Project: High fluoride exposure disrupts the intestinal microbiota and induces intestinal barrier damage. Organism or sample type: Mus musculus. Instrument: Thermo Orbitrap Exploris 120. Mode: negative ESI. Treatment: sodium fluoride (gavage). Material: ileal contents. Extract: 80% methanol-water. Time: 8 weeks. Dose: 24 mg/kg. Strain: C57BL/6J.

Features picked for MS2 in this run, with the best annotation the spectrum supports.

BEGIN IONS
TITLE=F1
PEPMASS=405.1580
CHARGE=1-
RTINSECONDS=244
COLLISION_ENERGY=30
209.1178 999 C12H17O3-
80.9651 982 HO3S-
405.1577 852 C18H29O8S- precursor
113.0610 367 C6H9O2-
305.1747 285 C18H25O4- (H4O4S lost)
323.1846 234
227.1287 156 C12H19O4-
321.0433 129
199.1341 116 C11H19O3-
201.1134 112 C10H17O4-
171.1021 97 C9H15O3-
287.1654 91
79.9573 88
325.2024 80 C18H29O5- (SO3 lost)
END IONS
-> Tentative composition C18H29O8S-.

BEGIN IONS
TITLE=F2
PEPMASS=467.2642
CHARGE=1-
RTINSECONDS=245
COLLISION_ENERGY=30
421.2584 999 C24H37O6- (CH2O2 lost)
422.2613 30
80.9652 15
END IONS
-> Composition C25H39O8-; not identified further.

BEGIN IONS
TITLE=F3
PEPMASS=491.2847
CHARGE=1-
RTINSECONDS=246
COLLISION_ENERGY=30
491.2847 999 C24H43O10- precursor
329.2328 211 C18H33O5-
322.1840 135
311.2226 66 C18H31O4-
211.1337 48 C12H19O3-
89.0241 36 C3H5O3-
391.1971 36 C18H31O9-
293.2114 36 C18H29O3-
59.0138 34 C2H3O2-
101.0241 29 C4H5O3-
119.0348 29 C4H7O4-
313.2376 27 C18H33O4-
171.1022 27 C9H15O3-
229.1442 25 C12H21O4-
END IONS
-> C24H43O10-; most likely C24H44O10 as [M-H]-. No structure assigned.

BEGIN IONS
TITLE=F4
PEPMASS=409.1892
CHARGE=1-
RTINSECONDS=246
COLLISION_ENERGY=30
227.1284 999 C12H19O4-
80.9651 668 HO3S-
327.2169 480 C18H31O5- (H2O3S lost)
171.1023 453 C9H15O3-
409.1897 377 C18H33O8S- precursor
309.2063 312 C18H29O4- (H4O4S lost)
152.9956 169
329.0649 115
197.1180 73 C11H17O3-
391.1744 70
78.9589 40
201.1119 38
229.1446 37
309.1045 36
END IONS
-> C18H33O8S-; most likely C18H34O8S as [M-H]-. No structure assigned.
Candidates for C18H34O8S [M-H]-, with the chance of each: CCCCCC(O)C(CC(=O)C(O)CCCCCCCC(=O)O)S(=O)(=O)O (in silico): 0.13; CCCCCC1OC1CC(O)C(CCCCCCCC(=O)OO)S(=O)(=O)O: 0.04; not listed: 0.83

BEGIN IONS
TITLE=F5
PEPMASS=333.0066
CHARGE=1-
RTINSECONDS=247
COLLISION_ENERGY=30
253.0499 999 C15H9O4- (SO3 lost)
333.0066 145 C15H9O7S- precursor
80.9650 17
254.0539 14
79.9572 14
251.1647 13
END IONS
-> C15H9O7S-; most likely C15H10O7S as [M-H]-. No structure assigned.
Candidates for C15H10O7S [M-H]-, with the chance of each: Daidzein 4'-sulfate, O=c1c(-c2ccc(OS(=O)(=O)O)cc2)coc2cc(O)ccc12: 0.10; [3-(4-hydroxyphenyl)-4-oxochromen-7-yl] hydrogen sulfate, O=c1c(-c2ccc(O)cc2)coc2cc(OS(=O)(=O)O)ccc12: 0.03; not listed: 0.87

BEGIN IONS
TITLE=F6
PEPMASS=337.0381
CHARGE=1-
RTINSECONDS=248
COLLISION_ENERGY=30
257.0814 999 C15H13O4- (SO3 lost)
337.0379 922 C15H13O7S- precursor
79.9572 55
121.0295 16
258.0858 16
80.9653 13
END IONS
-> Composition C15H13O7S-; not identified further.

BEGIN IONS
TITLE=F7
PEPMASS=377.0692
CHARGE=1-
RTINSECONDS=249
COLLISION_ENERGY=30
377.0688 999 C18H17O7S- precursor
297.1125 801 C18H17O4- (SO3 lost)
298.1164 17
253.1235 15
END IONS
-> C18H17O7S-; most likely C18H18O7S as [M-H]-. No structure assigned.

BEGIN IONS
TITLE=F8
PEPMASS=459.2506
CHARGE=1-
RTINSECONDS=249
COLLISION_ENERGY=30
423.2741 999 C24H39O6- (HCl lost)
128.0351 313
59.0138 69 C2H3O2-
129.0391 55
372.2291 51
330.2371 50
363.2528 46 C22H35O4- (C2H5ClO2 lost)
424.2767 43
371.2232 28
329.2322 25
80.9652 15
146.0468 15
441.2668 15
327.2187 13
END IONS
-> Composition C24H40ClO6-; not identified further. This ion alone may not settle the call.

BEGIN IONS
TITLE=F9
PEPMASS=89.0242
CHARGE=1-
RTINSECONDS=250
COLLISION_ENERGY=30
89.0242 999 C3H5O3- precursor
43.0189 148 C2H3O- (CH2O2 lost)
41.0032 15 C2HO- (CH4O2 lost)
59.0138 10 C2H3O2- (CH2O lost)
71.0138 7 C3H3O2- (H2O lost)
END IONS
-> Composition C3H5O3-; not identified further.

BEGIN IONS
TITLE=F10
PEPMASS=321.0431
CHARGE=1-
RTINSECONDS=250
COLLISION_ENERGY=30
321.0429 999 C15H13O6S- precursor
241.0865 380 C15H13O3- (SO3 lost)
79.9573 57
121.0292 40 C7H5O2-
80.9651 37 HO3S-
253.0500 24 C15H9O4- (H4O2S lost)
200.9858 13
135.0448 9
119.0501 8
242.0896 7
END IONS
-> C15H13O6S-; most likely C15H14O6S as [M-H]-. No structure assigned.
Candidates for C15H14O6S [M-H]-, with the chance of each: O=S(=O)(O)Oc1ccc(C2COc3cc(O)ccc3C2)cc1: 0.44; O=S(=O)(O)Oc1ccc2c(c1)OCC(c1ccc(O)cc1)C2 (in silico): 0.03; not listed: 0.53

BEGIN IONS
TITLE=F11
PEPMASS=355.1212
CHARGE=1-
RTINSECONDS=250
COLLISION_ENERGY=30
80.9651 999 HO3S-
273.1491 230 C17H21O3- (H2O3S lost)
229.1594 153 C16H21O-
69.0344 61 C4H5O-
355.1198 60 C17H23O6S- precursor
133.1019 60 C10H13-
173.1334 53 C13H17-
119.0866 46 C9H11-
95.0500 45 C6H7O-
255.1386 35
211.1485 30
245.1540 25
147.1174 23
121.0655 22
END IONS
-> C17H23O6S- fits the precursor and fragments; [M-H]- of C17H24O6S. Structure not assigned.

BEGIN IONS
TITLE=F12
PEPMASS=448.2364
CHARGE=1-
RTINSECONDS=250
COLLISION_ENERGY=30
327.2169 999 C18H31O5-
120.0123 812 C3H6NO2S-
209.1179 299 C12H17O3-
171.1021 191 C9H15O3-
227.1283 125 C12H19O4-
309.2065 118 C18H29O4-
185.1186 64 C10H17O3-
155.1073 62 C9H15O2-
197.1172 50 C11H17O3-
291.1956 34
448.2389 34 C21H38NO7S- precursor
229.0896 29
254.1216 24
328.2205 24
END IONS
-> Composition C21H38NO7S-; not identified further.
